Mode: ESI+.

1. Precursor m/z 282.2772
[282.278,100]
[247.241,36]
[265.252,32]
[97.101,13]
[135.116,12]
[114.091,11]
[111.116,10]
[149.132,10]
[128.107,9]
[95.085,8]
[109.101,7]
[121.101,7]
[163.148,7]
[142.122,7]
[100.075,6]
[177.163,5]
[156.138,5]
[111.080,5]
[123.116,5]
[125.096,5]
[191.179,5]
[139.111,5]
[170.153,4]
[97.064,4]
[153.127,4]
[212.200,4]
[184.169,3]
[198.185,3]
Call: Lipid FA 18:1 amide (C18H35NO, [M+H]+), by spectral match. The chain is known only by its carbons and double bonds. Belongs to fatty acid amide. RT = 49.4 min.
Fragment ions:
- m/z 95.085 C7H11+
- m/z 97.064 C6H9O+
- m/z 97.101 C7H13+
- m/z 100.075 C5H10NO+
- m/z 109.101 C8H13+
- m/z 111.080 C7H11O+
- m/z 111.116 C8H15+
- m/z 114.091 C6H12NO+
- m/z 121.101 C9H13+
- m/z 123.116 C9H15+
- m/z 125.096 C8H13O+
- m/z 128.107 C7H14NO+
- m/z 135.116 C10H15+
- m/z 139.111 C9H15O+
- m/z 142.122 C8H16NO+
- m/z 149.132 C11H17+
- m/z 153.127 C10H17O+
- m/z 156.138 C9H18NO+
- m/z 170.153 C10H20NO+
- m/z 184.169 C11H22NO+
- m/z 198.185 C12H24NO+
- m/z 212.200 C13H26NO+
- m/z 247.241 C18H31+
- m/z 265.252 C18H33O+
- m/z 282.278 C18H36NO+ precursor

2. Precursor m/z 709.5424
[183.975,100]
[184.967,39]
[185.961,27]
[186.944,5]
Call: Unassigned. RT = 51.4 min

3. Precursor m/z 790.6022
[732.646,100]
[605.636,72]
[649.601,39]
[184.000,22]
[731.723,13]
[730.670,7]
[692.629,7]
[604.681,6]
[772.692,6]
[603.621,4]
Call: No annotation. RT = 51.8 min

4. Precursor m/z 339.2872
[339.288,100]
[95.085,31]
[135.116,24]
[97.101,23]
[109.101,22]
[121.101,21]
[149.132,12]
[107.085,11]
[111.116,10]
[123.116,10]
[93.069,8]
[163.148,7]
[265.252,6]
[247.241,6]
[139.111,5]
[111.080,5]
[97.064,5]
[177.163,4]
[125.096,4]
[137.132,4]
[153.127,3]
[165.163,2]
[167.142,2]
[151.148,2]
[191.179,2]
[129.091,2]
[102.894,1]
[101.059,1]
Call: Composition C21H39O3+; not identified further. Estimated probability 1.00. RT = 48.7 min.
Fragment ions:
- m/z 93.069 C7H9+
- m/z 95.085 C7H11+
- m/z 97.064 C6H9O+
- m/z 97.101 C7H13+
- m/z 101.059 C5H9O2+
- m/z 107.085 C8H11+
- m/z 109.101 C8H13+
- m/z 111.080 C7H11O+
- m/z 111.116 C8H15+
- m/z 121.101 C9H13+
- m/z 123.116 C9H15+
- m/z 125.096 C8H13O+
- m/z 129.091 C7H13O2+
- m/z 135.116 C10H15+
- m/z 137.132 C10H17+
- m/z 139.111 C9H15O+
- m/z 149.132 C11H17+
- m/z 151.148 C11H19+
- m/z 153.127 C10H17O+
- m/z 163.148 C12H19+
- m/z 165.163 C12H21+
- m/z 167.142 C11H19O+
- m/z 177.163 C13H21+
- m/z 191.179 C14H23+
- m/z 247.241 C18H31+
- m/z 265.252 C18H33O+
- m/z 339.288 C21H39O3+ precursor

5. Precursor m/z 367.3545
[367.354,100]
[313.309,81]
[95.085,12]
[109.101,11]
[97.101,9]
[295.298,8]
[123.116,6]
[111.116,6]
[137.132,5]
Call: Composition C24H47O2+; not identified further. Class: Fatty Acyls. Estimated probability 0.92. RT = 49.4 min.
Fragment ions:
- m/z 95.085 C7H11+
- m/z 97.101 C7H13+
- m/z 109.101 C8H13+
- m/z 111.116 C8H15+
- m/z 123.116 C9H15+
- m/z 137.132 C10H17+
- m/z 295.298 C20H39O+
- m/z 313.309 C20H41O2+
- m/z 367.354 C24H47O2+ precursor

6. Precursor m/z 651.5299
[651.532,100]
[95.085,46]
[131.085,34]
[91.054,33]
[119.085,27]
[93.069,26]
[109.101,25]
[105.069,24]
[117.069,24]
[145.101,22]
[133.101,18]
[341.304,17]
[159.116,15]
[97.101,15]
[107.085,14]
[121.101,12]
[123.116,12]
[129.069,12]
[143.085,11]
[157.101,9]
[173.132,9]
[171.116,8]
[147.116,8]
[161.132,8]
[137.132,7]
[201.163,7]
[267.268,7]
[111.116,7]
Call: C43H71O4+; most likely C43H72O5 as [M+H-H2O]+. No structure assigned. Estimated probability 0.95. RT = 49.4 min.
Fragment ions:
- m/z 91.054 C7H7+
- m/z 93.069 C7H9+
- m/z 95.085 C7H11+
- m/z 97.101 C7H13+
- m/z 105.069 C8H9+
- m/z 107.085 C8H11+
- m/z 109.101 C8H13+
- m/z 111.116 C8H15+
- m/z 117.069 C9H9+
- m/z 119.085 C9H11+
- m/z 121.101 C9H13+
- m/z 123.116 C9H15+
- m/z 129.069 C10H9+
- m/z 131.085 C10H11+
- m/z 133.101 C10H13+
- m/z 137.132 C10H17+
- m/z 143.085 C11H11+
- m/z 145.101 C11H13+
- m/z 147.116 C11H15+
- m/z 157.101 C12H13+
- m/z 159.116 C12H15+
- m/z 161.132 C12H17+
- m/z 171.116 C13H15+
- m/z 173.132 C13H17+
- m/z 201.163 C15H21+
- m/z 267.268 C18H35O+
- m/z 341.304 C21H41O3+
- m/z 651.532 C43H71O4+ precursor

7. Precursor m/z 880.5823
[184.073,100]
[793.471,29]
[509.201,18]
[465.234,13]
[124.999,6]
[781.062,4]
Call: Level 3: PC 44:11 | C52H82NO8P | [M+H]+. RT = 50.8 min.
Fragment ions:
- m/z 124.999 C2H6O4P+
- m/z 184.073 C5H15NO4P+

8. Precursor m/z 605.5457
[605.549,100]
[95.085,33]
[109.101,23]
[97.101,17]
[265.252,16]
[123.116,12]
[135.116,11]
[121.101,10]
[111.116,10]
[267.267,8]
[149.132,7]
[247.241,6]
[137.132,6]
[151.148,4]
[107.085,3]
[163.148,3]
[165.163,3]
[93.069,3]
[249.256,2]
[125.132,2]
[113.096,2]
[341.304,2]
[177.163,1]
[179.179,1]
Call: Composition C39H73O4+; not identified further. Class: Glycerolipids. Estimated probability 1.00. RT = 53.7 min.
Fragment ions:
- m/z 93.069 C7H9+
- m/z 95.085 C7H11+
- m/z 97.101 C7H13+
- m/z 107.085 C8H11+
- m/z 109.101 C8H13+
- m/z 111.116 C8H15+
- m/z 113.096 C7H13O+
- m/z 121.101 C9H13+
- m/z 123.116 C9H15+
- m/z 125.132 C9H17+
- m/z 135.116 C10H15+
- m/z 137.132 C10H17+
- m/z 149.132 C11H17+
- m/z 151.148 C11H19+
- m/z 163.148 C12H19+
- m/z 165.163 C12H21+
- m/z 177.163 C13H21+
- m/z 179.179 C13H23+
- m/z 247.241 C18H31+
- m/z 249.256 C18H33+
- m/z 265.252 C18H33O+
- m/z 267.267 C18H35O+
- m/z 341.304 C21H41O3+
- m/z 605.549 C39H73O4+ precursor

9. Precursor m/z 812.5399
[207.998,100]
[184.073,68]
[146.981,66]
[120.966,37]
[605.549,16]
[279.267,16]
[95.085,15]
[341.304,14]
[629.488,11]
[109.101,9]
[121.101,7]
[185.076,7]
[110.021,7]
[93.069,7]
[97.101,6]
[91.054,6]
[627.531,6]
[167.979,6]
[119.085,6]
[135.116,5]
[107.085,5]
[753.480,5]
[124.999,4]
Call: [M+H]+ of PS 38:4, C44H78NO10P. Estimated probability 0.91. RT = 54.0 min.
Fragment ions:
- m/z 91.054 C7H7+
- m/z 93.069 C7H9+
- m/z 95.085 C7H11+
- m/z 97.101 C7H13+
- m/z 107.085 C8H11+
- m/z 109.101 C8H13+
- m/z 119.085 C9H11+
- m/z 121.101 C9H13+
- m/z 124.999 C2H6O4P+
- m/z 135.116 C10H15+
- m/z 184.073 C5H15NO4P+
- m/z 279.267 C19H35O+
- m/z 341.304 C21H41O3+
- m/z 605.549 C39H73O4+
- m/z 627.531 C41H71O4+
- m/z 629.488 C36H70O6P+

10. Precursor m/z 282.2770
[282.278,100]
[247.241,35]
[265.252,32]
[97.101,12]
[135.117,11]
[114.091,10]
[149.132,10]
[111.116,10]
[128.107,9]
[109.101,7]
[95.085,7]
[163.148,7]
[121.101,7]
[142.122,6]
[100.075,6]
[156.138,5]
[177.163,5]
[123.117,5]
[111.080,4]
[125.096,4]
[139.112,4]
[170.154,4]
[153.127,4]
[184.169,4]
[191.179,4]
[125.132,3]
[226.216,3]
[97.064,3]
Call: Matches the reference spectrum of FA 18:1 amide: C18H35NO, ion [M+H]+. (fatty acid amide). RT = 50.4 min.
Fragment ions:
- m/z 95.085 C7H11+
- m/z 97.064 C6H9O+
- m/z 97.101 C7H13+
- m/z 100.075 C5H10NO+
- m/z 109.101 C8H13+
- m/z 111.080 C7H11O+
- m/z 111.116 C8H15+
- m/z 114.091 C6H12NO+
- m/z 121.101 C9H13+
- m/z 123.117 C9H15+
- m/z 125.096 C8H13O+
- m/z 125.132 C9H17+
- m/z 128.107 C7H14NO+
- m/z 135.117 C10H15+
- m/z 139.112 C9H15O+
- m/z 142.122 C8H16NO+
- m/z 149.132 C11H17+
- m/z 153.127 C10H17O+
- m/z 156.138 C9H18NO+
- m/z 170.154 C10H20NO+
- m/z 184.169 C11H22NO+
- m/z 226.216 C14H28NO+
- m/z 247.241 C18H31+
- m/z 265.252 C18H33O+
- m/z 282.278 C18H36NO+ precursor

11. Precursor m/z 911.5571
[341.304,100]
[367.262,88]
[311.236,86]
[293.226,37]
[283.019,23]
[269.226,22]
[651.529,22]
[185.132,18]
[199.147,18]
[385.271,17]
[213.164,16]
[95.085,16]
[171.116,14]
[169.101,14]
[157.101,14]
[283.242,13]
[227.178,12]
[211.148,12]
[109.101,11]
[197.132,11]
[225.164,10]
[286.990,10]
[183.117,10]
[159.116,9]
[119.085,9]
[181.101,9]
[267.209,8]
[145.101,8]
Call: C49H84O13P+; most likely C49H83O13P as [M+H]+. No structure assigned. Class: Glycerophospholipids. Estimated probability 0.92. RT = 49.7 min.
Fragment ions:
- m/z 95.085 C7H11+
- m/z 109.101 C8H13+
- m/z 119.085 C9H11+
- m/z 145.101 C11H13+
- m/z 157.101 C12H13+
- m/z 159.116 C12H15+
- m/z 169.101 C13H13+
- m/z 171.116 C13H15+
- m/z 181.101 C14H13+
- m/z 183.117 C14H15+
- m/z 185.132 C14H17+
- m/z 197.132 C15H17+
- m/z 199.147 C15H19+
- m/z 211.148 C16H19+
- m/z 213.164 C16H21+
- m/z 225.164 C17H21+
- m/z 227.178 C17H23+
- m/z 267.209 C20H27+
- m/z 269.226 C20H29+
- m/z 283.242 C21H31+
- m/z 293.226 C22H29+
- m/z 311.236 C22H31O+
- m/z 341.304 C21H41O3+
- m/z 367.262 C25H35O2+
- m/z 651.529 C36H76O7P+

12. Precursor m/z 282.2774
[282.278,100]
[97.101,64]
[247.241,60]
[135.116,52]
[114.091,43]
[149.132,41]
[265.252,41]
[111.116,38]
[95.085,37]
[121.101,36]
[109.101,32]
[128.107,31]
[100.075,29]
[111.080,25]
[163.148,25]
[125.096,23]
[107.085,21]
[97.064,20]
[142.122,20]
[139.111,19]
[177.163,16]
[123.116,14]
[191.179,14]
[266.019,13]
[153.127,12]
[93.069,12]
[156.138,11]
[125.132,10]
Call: Lipid FA 18:1 amide (C18H35NO, [M+H]+), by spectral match. Double-bond position and branching are not determined. (fatty acid amide). RT = 54.4 min.
Fragment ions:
- m/z 93.069 C7H9+
- m/z 95.085 C7H11+
- m/z 97.064 C6H9O+
- m/z 97.101 C7H13+
- m/z 100.075 C5H10NO+
- m/z 107.085 C8H11+
- m/z 109.101 C8H13+
- m/z 111.080 C7H11O+
- m/z 111.116 C8H15+
- m/z 114.091 C6H12NO+
- m/z 121.101 C9H13+
- m/z 123.116 C9H15+
- m/z 125.096 C8H13O+
- m/z 125.132 C9H17+
- m/z 128.107 C7H14NO+
- m/z 135.116 C10H15+
- m/z 139.111 C9H15O+
- m/z 142.122 C8H16NO+
- m/z 149.132 C11H17+
- m/z 153.127 C10H17O+
- m/z 156.138 C9H18NO+
- m/z 247.241 C18H31+
- m/z 265.252 C18H33O+
- m/z 282.278 C18H36NO+ precursor

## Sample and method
Sample origin: Homo sapiens
Mass spectrometer: LTQ Orbitrap Velos
Study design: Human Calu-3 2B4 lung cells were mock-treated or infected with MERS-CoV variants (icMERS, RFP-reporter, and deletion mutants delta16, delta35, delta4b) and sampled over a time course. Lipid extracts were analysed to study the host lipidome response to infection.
Method: lipidomics, positive mode
Treatment: MERS-CoV delta4b mutant infection
Material: Calu-3 2B4 cells
Time: 7 hours
Data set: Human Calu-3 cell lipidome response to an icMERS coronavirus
